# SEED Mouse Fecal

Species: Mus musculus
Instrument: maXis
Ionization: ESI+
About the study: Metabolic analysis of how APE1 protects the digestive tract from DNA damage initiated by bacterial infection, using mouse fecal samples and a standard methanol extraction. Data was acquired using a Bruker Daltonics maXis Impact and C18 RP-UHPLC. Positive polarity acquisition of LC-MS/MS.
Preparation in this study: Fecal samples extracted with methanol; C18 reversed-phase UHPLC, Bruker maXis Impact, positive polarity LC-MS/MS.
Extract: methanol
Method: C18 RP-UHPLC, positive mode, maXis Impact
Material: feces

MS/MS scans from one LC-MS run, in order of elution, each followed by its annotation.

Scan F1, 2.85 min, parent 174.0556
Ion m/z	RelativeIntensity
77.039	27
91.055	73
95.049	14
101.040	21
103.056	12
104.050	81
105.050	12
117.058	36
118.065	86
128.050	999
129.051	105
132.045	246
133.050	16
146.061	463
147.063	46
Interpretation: Composition C10H8NO2+; not identified further. Likely class: Indoles and derivatives. Estimated probability 1.00.
Peaks:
91.055 C7H7+ loss of C3HNO2
104.050 C7H6N+ loss of C3H2O2
118.065 C8H8N+ loss of C2O2
128.050 C9H6N+ loss of CH2O2
132.045 C8H6NO+ loss of C2H2O
146.061 C9H8NO+ loss of CO

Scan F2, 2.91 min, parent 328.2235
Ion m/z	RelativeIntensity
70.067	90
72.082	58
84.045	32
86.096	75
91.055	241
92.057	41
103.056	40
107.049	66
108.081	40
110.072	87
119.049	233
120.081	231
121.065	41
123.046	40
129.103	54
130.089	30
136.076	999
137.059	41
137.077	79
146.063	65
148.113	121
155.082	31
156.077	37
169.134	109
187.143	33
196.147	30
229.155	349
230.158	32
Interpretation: C16H30N3O4+; most likely C16H29N3O4 as [M+H]+. No structure assigned. Estimated probability 0.95.
Candidates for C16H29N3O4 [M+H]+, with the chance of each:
Diprotin B, CC(C)CC(NC(=O)C1CCCN1C(=O)C(N)C(C)C)C(=O)O: 0.31
CCC(C)C(NC(=O)C1CCCN1C(=O)C(N)C(C)C)C(=O)O: 0.10
other: 0.59
Peaks:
72.082 C4H10N+
86.096 C5H12N+
91.055 C7H7+
107.049 C7H7O+
110.072 C5H8N3+
119.049 C8H7O+
120.081 C8H10N+
121.065 C8H9O+
129.103 C6H13N2O+ loss of C10H17NO3
136.076 C8H10NO+ loss of C8H20N2O3
148.113 C10H14N+ loss of C6H16N2O4
169.134 C9H17N2O+ loss of C7H13NO3
229.155 C11H21N2O3+ loss of C5H9NO

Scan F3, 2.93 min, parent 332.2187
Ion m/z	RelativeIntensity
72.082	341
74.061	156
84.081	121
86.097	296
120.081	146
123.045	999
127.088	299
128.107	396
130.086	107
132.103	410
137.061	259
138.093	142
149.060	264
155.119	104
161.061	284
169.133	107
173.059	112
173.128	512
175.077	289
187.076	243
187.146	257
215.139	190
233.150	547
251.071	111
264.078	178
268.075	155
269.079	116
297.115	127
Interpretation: C15H30N3O5+; most likely C15H29N3O5 as [M+H]+. No structure assigned. Estimated probability 0.95.
Candidates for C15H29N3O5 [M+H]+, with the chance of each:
Thr-Val-Leu, CC(C)CC(NC(=O)C(NC(=O)C(N)C(C)O)C(C)C)C(=O)O: 0.08
Val-Thr-Ile, CCC(C)C(NC(=O)C(NC(=O)C(N)C(C)C)C(C)O)C(=O)O: 0.05
other: 0.87
Peaks:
72.082 C4H10N+
74.061 C3H8NO+
84.081 C5H10N+
86.097 C5H12N+
120.081 C8H10N+
123.045 C7H7O2+
127.088 C6H11N2O+
128.107 C7H14NO+
130.086 C6H12NO2+
132.103 C6H14NO2+
138.093 C8H12NO+ loss of C7H18N2O4
149.060 C9H9O2+ loss of C6H21N3O3
155.119 C8H15N2O+ loss of C7H15NO4
161.061 C10H9O2+ loss of C5H21N3O3
173.059 C11H9O2+ loss of C4H21N3O3
173.128 C8H17N2O2+ loss of C7H13NO3
175.077 C11H11O2+ loss of C4H19N3O3
215.139 C10H19N2O3+ loss of C5H11NO2
233.150 C10H21N2O4+ loss of C5H9NO

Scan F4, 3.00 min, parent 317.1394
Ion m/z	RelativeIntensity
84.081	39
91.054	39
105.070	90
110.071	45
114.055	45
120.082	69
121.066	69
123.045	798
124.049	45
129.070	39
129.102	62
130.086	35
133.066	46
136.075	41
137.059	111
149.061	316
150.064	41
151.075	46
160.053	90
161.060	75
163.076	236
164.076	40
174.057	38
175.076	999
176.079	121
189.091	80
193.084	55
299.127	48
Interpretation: Composition C18H21O5+; not identified further. Estimated probability 0.98.
Peaks:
105.070 C8H9+
121.066 C8H9O+ loss of C10H12O4
123.045 C7H7O2+ loss of C11H14O3
133.066 C9H9O+ loss of C9H12O4
149.061 C9H9O2+ loss of C9H12O3
151.075 C9H11O2+ loss of C9H10O3
161.060 C10H9O2+ loss of C8H12O3
163.076 C10H11O2+ loss of C8H10O3
175.076 C11H11O2+ loss of C7H10O3
189.091 C12H13O2+ loss of C6H8O3

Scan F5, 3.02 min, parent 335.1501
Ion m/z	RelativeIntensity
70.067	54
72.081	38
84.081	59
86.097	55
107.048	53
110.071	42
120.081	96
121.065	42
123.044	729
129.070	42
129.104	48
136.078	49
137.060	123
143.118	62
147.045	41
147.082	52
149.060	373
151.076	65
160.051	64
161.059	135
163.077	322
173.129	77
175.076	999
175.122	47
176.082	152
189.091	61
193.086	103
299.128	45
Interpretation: C18H23O6+; most likely C18H22O6 as [M+H]+. No structure assigned. Estimated probability 0.91.
Peaks:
121.065 C8H9O+
123.044 C7H7O2+
129.070 C10H9+
137.060 C8H9O2+ loss of C10H14O4
147.045 C9H7O2+ loss of C9H16O4
149.060 C9H9O2+ loss of C9H14O4
151.076 C9H11O2+ loss of C9H12O4
163.077 C10H11O2+ loss of C8H12O4
175.076 C11H11O2+ loss of C7H12O4
189.091 C12H13O2+ loss of C6H10O4
193.086 C11H13O3+ loss of C7H10O3
299.128 C18H19O4+ loss of 2 H2O

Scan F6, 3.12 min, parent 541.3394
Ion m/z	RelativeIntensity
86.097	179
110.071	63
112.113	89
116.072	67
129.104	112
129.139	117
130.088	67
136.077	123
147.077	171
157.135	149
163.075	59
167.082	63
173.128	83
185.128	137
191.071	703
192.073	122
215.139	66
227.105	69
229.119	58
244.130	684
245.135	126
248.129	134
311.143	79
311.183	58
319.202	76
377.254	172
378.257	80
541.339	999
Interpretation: C30H45N4O5+; most likely C30H44N4O5 as [M+H]+. No structure assigned. Estimated probability 0.92.
Peaks:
86.097 C5H12N+
110.071 C5H8N3+
112.113 C7H14N+
116.072 C5H10NO2+
129.139 C7H17N2+
136.077 C8H10NO+
147.077 C5H11N2O3+
157.135 C8H17N2O+
167.082 C8H11N2O2+
173.128 C8H17N2O2+
191.071 C11H11O3+
215.139 C10H19N2O3+
229.119 C10H17N2O4+
244.130 C10H18N3O4+
248.129 C14H18NO3+
319.202 C18H27N2O3+
541.339 C30H45N4O5+ (precursor)

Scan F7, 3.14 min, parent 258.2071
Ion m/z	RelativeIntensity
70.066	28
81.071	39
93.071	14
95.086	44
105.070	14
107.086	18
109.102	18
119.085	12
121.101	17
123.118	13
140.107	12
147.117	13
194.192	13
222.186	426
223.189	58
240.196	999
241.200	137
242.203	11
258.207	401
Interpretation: C14H28NO3+; most likely C14H27NO3 as [M+H]+. No structure assigned. Estimated probability 0.94.
Candidates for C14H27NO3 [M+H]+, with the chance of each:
CC1NC(CCCCCCCC(=O)O)CCC1O: 0.21
other: 0.79
Peaks:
95.086 C7H11+ loss of C7H17NO3
222.186 C14H24NO+ loss of 2 H2O
240.196 C14H26NO2+ loss of H2O
258.207 C14H28NO3+ (precursor)

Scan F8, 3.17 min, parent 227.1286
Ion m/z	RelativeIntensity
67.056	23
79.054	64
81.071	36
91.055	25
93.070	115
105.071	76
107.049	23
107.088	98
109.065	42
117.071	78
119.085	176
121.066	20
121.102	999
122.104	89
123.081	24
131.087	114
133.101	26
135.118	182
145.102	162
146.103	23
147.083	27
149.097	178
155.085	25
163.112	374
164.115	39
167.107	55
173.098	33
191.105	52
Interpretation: Composition C12H19O4+; not identified further. Estimated probability 1.00.
Candidates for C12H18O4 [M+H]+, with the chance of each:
12-hydroxyjasmonic acid, O=C(O)CC1CCC(=O)C1CC=CCCO: 0.14
5-[4-(5-oxooxolan-2-yl)butyl]oxolan-2-one, O=C1CCC(CCCCC2CCC(=O)O2)O1: 0.14
other: 0.72
Peaks:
79.054 C6H7+ loss of C6H12O4
93.070 C7H9+ loss of C5H10O4
105.071 C8H9+ loss of C4H10O4
109.065 C7H9O+ loss of C5H10O3
117.071 C9H9+ loss of C3H10O4
119.085 C9H11+ loss of C3H8O4
121.102 C9H13+ loss of C3H6O4
131.087 C10H11+ loss of C2H8O4
135.118 C10H15+ loss of C2H4O4
145.102 C11H13+ loss of CH6O4
149.097 C10H13O+ loss of C2H6O3
163.112 C11H15O+ loss of CH2O2 + H2O
167.107 C10H15O2+ loss of C2H4O2

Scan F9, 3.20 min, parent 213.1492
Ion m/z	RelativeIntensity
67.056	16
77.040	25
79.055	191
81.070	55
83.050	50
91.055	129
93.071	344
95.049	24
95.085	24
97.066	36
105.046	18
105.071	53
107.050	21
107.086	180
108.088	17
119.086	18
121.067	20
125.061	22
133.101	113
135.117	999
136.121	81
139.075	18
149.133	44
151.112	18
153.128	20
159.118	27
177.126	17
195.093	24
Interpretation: Composition C12H21O3+; not identified further. Estimated probability 1.00.
Candidates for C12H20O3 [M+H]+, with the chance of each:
Dihydrojasmonic Acid, CCCCCC1C(=O)CCC1CC(=O)O: 0.19
other: 0.81
Peaks:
79.055 C6H7+ loss of C6H14O3
81.070 C6H9+ loss of C6H12O3
83.050 C5H7O+ loss of C7H14O2
91.055 C7H7+ loss of C5H14O3
93.071 C7H9+ loss of C5H12O3
105.071 C8H9+ loss of C4H12O3
107.086 C8H11+ loss of C4H10O3
133.101 C10H13+ loss of C2H8O3
135.117 C10H15+ loss of C2H6O3
149.133 C11H17+ loss of CH2O2 + H2O

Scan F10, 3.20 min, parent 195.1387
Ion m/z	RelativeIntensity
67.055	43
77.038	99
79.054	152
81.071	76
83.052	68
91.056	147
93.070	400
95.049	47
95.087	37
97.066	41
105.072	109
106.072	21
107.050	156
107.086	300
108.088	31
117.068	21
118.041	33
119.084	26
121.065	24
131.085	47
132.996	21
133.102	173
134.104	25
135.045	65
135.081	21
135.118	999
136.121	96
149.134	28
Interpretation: Composition C12H19O2+; not identified further. Estimated probability 1.00.
Peaks:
67.055 C5H7+ loss of C7H12O2
77.038 C6H5+ loss of C6H14O2
79.054 C6H7+ loss of C6H12O2
93.070 C7H9+ loss of C5H10O2
95.049 C6H7O+ loss of C6H12O
97.066 C6H9O+ loss of C6H10O
107.050 C7H7O+ loss of C5H12O
107.086 C8H11+ loss of C4H8O2
133.102 C10H13+ loss of C2H6O2
135.118 C10H15+ loss of C2H4O2

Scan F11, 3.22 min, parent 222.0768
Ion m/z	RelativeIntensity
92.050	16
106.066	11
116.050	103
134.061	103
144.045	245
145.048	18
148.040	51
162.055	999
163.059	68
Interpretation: C11H12NO4+; most likely C11H11NO4 as [M+H]+. No structure assigned. Likely class: Indoles and derivatives. Estimated probability 0.98.
Candidates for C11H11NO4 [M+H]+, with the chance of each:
3,5-dihydroxy-3-(2-oxopropyl)-1H-indol-2-one, CC(=O)CC1(O)C(=O)Nc2ccc(O)cc21: 0.22
Methyl 5-hydroxyoxindole-3-acetate, COC(=O)CC1C(=O)Nc2ccc(O)cc21: 0.16
(7-hydroxy-2-oxo-3,4-dihydro-1H-quinolin-3-yl) acetate, CC(=O)OC1Cc2ccc(O)cc2NC1=O: 0.03
other: 0.59
Peaks:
116.050 C8H6N+ loss of C3H6O4
134.061 C8H8NO+ loss of C3H4O3
144.045 C9H6NO+ loss of C2H6O3
148.040 C8H6NO2+ loss of C3H6O2
162.055 C9H8NO2+ loss of C2H4O2

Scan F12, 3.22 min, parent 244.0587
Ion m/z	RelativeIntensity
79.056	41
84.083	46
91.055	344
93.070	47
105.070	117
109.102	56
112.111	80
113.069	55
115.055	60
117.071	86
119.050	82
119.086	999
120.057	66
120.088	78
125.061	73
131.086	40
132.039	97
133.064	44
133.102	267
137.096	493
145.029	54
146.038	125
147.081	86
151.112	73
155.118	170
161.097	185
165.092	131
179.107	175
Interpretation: C11H11NNaO4+; most likely C11H11NO4 as [M+Na]+. No structure assigned. Another ion of the same compound would help confirm this. Estimated probability 0.91.
Peaks:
91.055 C7H7+ loss of C4H4NNaO4
93.070 C7H9+ loss of C4H2NNaO4
105.070 C8H9+ loss of C3H2NNaO4
115.055 C9H7+ loss of C2H4NNaO4
117.071 C9H9+ loss of C2H2NNaO4
119.050 C8H7O+ loss of C3H4NNaO3
119.086 C9H11+ loss of C2NNaO4
125.061 C7H9O2+ loss of C4H2NNaO2
131.086 C10H11+ loss of CNNaO4
133.064 C9H9O+ loss of C2H2NNaO3
145.029 C9H5O2+ loss of C2H6NNaO2
146.038 C9H6O2+•
147.081 C10H11O+ loss of CNNaO3

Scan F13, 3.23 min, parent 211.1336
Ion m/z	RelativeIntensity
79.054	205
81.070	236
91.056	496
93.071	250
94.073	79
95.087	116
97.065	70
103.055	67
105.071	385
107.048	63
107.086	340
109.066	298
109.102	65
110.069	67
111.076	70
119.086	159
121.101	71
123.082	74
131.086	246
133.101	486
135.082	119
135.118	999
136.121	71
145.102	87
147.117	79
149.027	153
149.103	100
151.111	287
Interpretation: Composition C12H19O3+; not identified further. Estimated probability 1.00.
Candidates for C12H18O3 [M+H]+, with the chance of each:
Jasmonic acid, CCC=CCC1C(=O)CCC1CC(=O)O: 0.18
other: 0.82
Peaks:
79.054 C6H7+ loss of C6H12O3
81.070 C6H9+ loss of C6H10O3
93.071 C7H9+ loss of C5H10O3
97.065 C6H9O+ loss of C6H10O2
103.055 C8H7+ loss of C4H12O3
105.071 C8H9+ loss of C4H10O3
107.086 C8H11+ loss of C4H8O3
109.066 C7H9O+ loss of C5H10O2
109.102 C8H13+ loss of C4H6O3
119.086 C9H11+ loss of C3H8O3
121.101 C9H13+ loss of C3H6O3
123.082 C8H11O+ loss of C4H8O2
131.086 C10H11+ loss of C2H8O3
133.101 C10H13+ loss of C2H6O3
135.082 C9H11O+ loss of C3H8O2
135.118 C10H15+ loss of C2H4O3
145.102 C11H13+ loss of CH6O3
147.117 C11H15+ loss of CH2O2 + H2O

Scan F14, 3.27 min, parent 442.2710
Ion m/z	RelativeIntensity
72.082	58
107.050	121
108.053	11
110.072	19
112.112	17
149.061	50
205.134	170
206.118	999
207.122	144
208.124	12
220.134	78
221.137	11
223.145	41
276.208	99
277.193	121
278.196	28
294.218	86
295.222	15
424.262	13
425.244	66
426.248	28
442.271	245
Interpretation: C25H36N3O4+; most likely C25H35N3O4 as [M+H]+. No structure assigned. Likely class: Phenols. Estimated probability 0.88.
Candidates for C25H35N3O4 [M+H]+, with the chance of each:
NCCCCN(CCCNC(=O)CCc1ccc(O)cc1)C(=O)CCc1ccc(O)cc1 (in silico): 0.11
O=C(CCc1ccc(O)cc1)NCCCCNCCCNC(=O)CCc1ccc(O)cc1 (in silico): 0.05
other: 0.84
Peaks:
72.082 C4H10N+
107.050 C7H7O+
149.061 C9H9O2+
205.134 C12H17N2O+
206.118 C12H16NO2+
220.134 C13H18NO2+
223.145 C12H19N2O2+
276.208 C16H26N3O+ loss of C9H10O3
277.193 C16H25N2O2+ loss of C9H11NO2
294.218 C16H28N3O2+ loss of C9H8O2
425.244 C25H33N2O4+ loss of NH3
442.271 C25H36N3O4+ (precursor)

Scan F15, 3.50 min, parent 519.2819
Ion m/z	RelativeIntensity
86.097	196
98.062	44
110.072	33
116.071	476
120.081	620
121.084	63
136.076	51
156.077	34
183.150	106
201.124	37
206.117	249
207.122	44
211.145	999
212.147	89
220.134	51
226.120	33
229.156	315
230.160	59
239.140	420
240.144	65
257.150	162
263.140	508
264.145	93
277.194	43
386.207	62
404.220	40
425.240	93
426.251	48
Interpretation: C26H39N4O7+; most likely C26H38N4O7 as [M+H]+. No structure assigned. Likely class: Carboxylic acids and derivatives. Estimated probability 0.91.
Peaks:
86.097 C5H12N+
116.071 C5H10NO2+
120.081 C8H10N+
136.076 C8H10NO+
183.150 C10H19N2O+
206.117 C12H16NO2+
211.145 C11H19N2O2+
220.134 C13H18NO2+
229.156 C11H21N2O3+
239.140 C12H19N2O3+
257.150 C12H21N2O4+
263.140 C14H19N2O3+
425.240 C20H33N4O6+ loss of C6H6O
426.251 C22H36NO7+ loss of C4H3N3

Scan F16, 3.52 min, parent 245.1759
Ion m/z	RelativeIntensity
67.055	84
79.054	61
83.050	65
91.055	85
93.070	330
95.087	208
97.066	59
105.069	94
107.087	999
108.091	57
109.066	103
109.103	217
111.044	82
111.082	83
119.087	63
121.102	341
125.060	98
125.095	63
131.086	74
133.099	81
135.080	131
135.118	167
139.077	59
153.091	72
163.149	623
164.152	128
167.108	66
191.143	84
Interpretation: C13H25O4+; most likely C13H24O4 as [M+H]+. No structure assigned. Estimated probability 0.93.
Peaks:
67.055 C5H7+ loss of C8H18O4
79.054 C6H7+ loss of C7H18O4
83.050 C5H7O+ loss of C8H18O3
91.055 C7H7+ loss of C6H18O4
93.070 C7H9+ loss of C6H16O4
95.087 C7H11+ loss of C6H14O4
97.066 C6H9O+ loss of C7H16O3
107.087 C8H11+ loss of C5H14O4
109.066 C7H9O+ loss of C6H16O3
111.044 C6H7O2+ loss of C7H18O2
119.087 C9H11+ loss of C4H14O4
121.102 C9H13+ loss of C4H12O4
125.060 C7H9O2+ loss of C6H16O2
131.086 C10H11+ loss of C3H14O4
135.118 C10H15+ loss of C3H10O4
163.149 C12H19+ loss of CH6O4
191.143 C13H19O+ loss of 3 H2O

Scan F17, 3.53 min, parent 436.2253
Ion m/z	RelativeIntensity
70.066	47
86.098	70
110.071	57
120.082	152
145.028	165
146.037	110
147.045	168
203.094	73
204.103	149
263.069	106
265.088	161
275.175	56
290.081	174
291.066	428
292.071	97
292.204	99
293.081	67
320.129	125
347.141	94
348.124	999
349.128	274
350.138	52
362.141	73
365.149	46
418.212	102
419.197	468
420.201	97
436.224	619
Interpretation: C25H30N3O4+; most likely C25H29N3O4 as [M+H]+. No structure assigned. Estimated probability 0.96.
Candidates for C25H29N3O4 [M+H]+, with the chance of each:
Cadabicine, O=C1C=Cc2ccc(O)c(c2)Oc2ccc(cc2)C=CC(=O)NCCCNCCCCN1: 0.28
O=C1C=Cc2ccc(cc2)Oc2cc(ccc2O)C=CC(=O)NCCCNCCCCN1 (in silico): 0.08
other: 0.64
Peaks:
70.066 C4H8N+
110.071 C5H8N3+
120.082 C8H10N+
145.028 C9H5O2+
146.037 C9H6O2+•
147.045 C9H7O2+
204.103 C12H14NO2+
263.069 C15H9N3O2+•
265.088 C17H13O3+ loss of C8H17N3O
275.175 C16H23N2O2+ loss of C9H7NO2
290.081 C18H12NO3+ loss of C7H18N2O
291.066 C18H11O4+ loss of C7H19N3
320.129 C20H18NO3+ loss of C5H12N2O
347.141 C21H19N2O3+ loss of C4H11NO
348.124 C21H18NO4+ loss of C4H12N2
362.141 C22H20NO4+ loss of C3H10N2
418.212 C25H28N3O3+ loss of H2O
419.197 C25H27N2O4+ loss of NH3
436.224 C25H30N3O4+ (precursor)

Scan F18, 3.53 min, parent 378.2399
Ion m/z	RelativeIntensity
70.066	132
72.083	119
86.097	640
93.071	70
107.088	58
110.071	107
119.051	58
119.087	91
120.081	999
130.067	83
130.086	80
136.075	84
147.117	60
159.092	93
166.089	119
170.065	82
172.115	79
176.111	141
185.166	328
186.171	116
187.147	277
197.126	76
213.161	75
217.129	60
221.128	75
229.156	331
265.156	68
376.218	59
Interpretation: C20H32N3O4+; most likely C20H31N3O4 as [M+H]+. No structure assigned. Estimated probability 0.90.
Peaks:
70.066 C4H8N+
86.097 C5H12N+
93.071 C7H9+
110.071 C5H8N3+
119.087 C9H11+
120.081 C8H10N+
130.067 C9H8N+
130.086 C6H12NO2+
147.117 C11H15+
159.092 C10H11N2+
185.166 C10H21N2O+ loss of C10H11NO3
213.161 C11H21N2O2+ loss of C9H11NO2
221.128 C12H17N2O2+ loss of C8H15NO2
229.156 C11H21N2O3+ loss of C9H11NO
265.156 C14H21N2O3+ loss of C6H11NO

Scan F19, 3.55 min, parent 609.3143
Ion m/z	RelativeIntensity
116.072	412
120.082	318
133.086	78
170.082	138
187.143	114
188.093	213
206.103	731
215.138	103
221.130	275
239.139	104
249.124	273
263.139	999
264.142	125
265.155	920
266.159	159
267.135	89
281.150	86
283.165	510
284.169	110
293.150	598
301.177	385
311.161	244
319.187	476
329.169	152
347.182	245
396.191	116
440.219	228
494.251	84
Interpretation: C29H45N4O10+; most likely C29H44N4O10 as [M+H]+. No structure assigned. Likely class: Carboxylic acids and derivatives. Estimated probability 0.91.
Peaks:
116.072 C5H10NO2+
120.082 C8H10N+
133.086 C6H13O3+
170.082 C8H12NO3+
188.093 C8H14NO4+
206.103 C8H16NO5+
221.130 C12H17N2O2+
239.139 C12H19N2O3+
249.124 C13H17N2O3+
263.139 C14H19N2O3+
265.155 C14H21N2O3+
267.135 C13H19N2O4+
281.150 C14H21N2O4+
283.165 C14H23N2O4+
293.150 C15H21N2O4+
301.177 C14H25N2O5+
311.161 C15H23N2O5+
319.187 C14H27N2O6+
347.182 C15H27N2O7+
396.191 C19H28N2O7+•
440.219 C21H32N2O8+•
494.251 C24H36N3O8+ loss of C5H9NO2

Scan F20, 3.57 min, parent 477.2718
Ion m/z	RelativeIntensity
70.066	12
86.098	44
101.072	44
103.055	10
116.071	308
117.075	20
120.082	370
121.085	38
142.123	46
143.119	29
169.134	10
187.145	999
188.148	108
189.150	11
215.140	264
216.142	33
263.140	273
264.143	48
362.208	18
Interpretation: C24H37N4O6+; most likely C24H36N4O6 as [M+H]+. No structure assigned. Likely class: Polypeptides. Estimated probability 0.99.
Candidates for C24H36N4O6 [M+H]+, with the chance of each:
CCC(C)C(NC(=O)C(N)C(C)O)C(=O)NC(Cc1ccccc1)C(=O)N1CCCC1C(=O)O (in silico): 0.13
CC(C)CC(NC(=O)C(N)C(C)O)C(=O)NC(Cc1ccccc1)C(=O)N1CCCC1C(=O)O (in silico): 0.08
other: 0.79
Peaks:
101.072 C4H9N2O+
116.071 C5H10NO2+
120.082 C8H10N+
142.123 C8H16NO+
187.145 C9H19N2O2+
215.140 C10H19N2O3+
263.140 C14H19N2O3+

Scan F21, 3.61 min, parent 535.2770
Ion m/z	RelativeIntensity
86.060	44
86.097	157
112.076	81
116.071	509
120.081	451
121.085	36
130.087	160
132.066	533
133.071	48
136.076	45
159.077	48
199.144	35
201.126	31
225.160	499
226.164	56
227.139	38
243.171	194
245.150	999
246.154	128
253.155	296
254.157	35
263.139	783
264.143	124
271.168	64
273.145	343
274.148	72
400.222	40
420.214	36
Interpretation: C26H39N4O8+; most likely C26H38N4O8 as [M+H]+. No structure assigned. Likely class: Polypeptides. Estimated probability 0.93.
Peaks:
86.060 C4H8NO+
86.097 C5H12N+
112.076 C6H10NO+
116.071 C5H10NO2+
120.081 C8H10N+
130.087 C6H12NO2+
132.066 C5H10NO3+
136.076 C8H10NO+
159.077 C6H11N2O3+
225.160 C12H21N2O2+
243.171 C12H23N2O3+
245.150 C11H21N2O4+
253.155 C13H21N2O3+
263.139 C14H19N2O3+
273.145 C12H21N2O5+

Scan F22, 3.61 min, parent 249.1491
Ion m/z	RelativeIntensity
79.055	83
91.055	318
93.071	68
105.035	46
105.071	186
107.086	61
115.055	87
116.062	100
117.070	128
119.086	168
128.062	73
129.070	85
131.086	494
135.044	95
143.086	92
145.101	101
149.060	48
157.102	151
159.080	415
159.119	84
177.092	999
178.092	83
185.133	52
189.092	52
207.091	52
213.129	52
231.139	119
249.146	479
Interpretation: C15H21O3+; most likely C15H20O3 as [M+H]+. No structure assigned. Estimated probability 0.83.
Peaks:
79.055 C6H7+ loss of C9H14O3
91.055 C7H7+ loss of C8H14O3
93.071 C7H9+ loss of C8H12O3
105.071 C8H9+ loss of C7H12O3
107.086 C8H11+ loss of C7H10O3
115.055 C9H7+ loss of C6H14O3
116.062 C9H8+•
117.070 C9H9+ loss of C6H12O3
119.086 C9H11+ loss of C6H10O3
129.070 C10H9+ loss of C5H12O3
131.086 C10H11+ loss of C5H10O3
135.044 C8H7O2+ loss of C7H14O
143.086 C11H11+ loss of C4H10O3
145.101 C11H13+ loss of C4H8O3
149.060 C9H9O2+ loss of C6H12O
157.102 C12H13+ loss of C3H8O3
159.080 C11H11O+ loss of C4H10O2
177.092 C11H13O2+ loss of C4H8O
185.133 C14H17+ loss of CH2O2 + H2O
189.092 C12H13O2+ loss of C3H8O
213.129 C15H17O+ loss of 2 H2O
231.139 C15H19O2+ loss of H2O
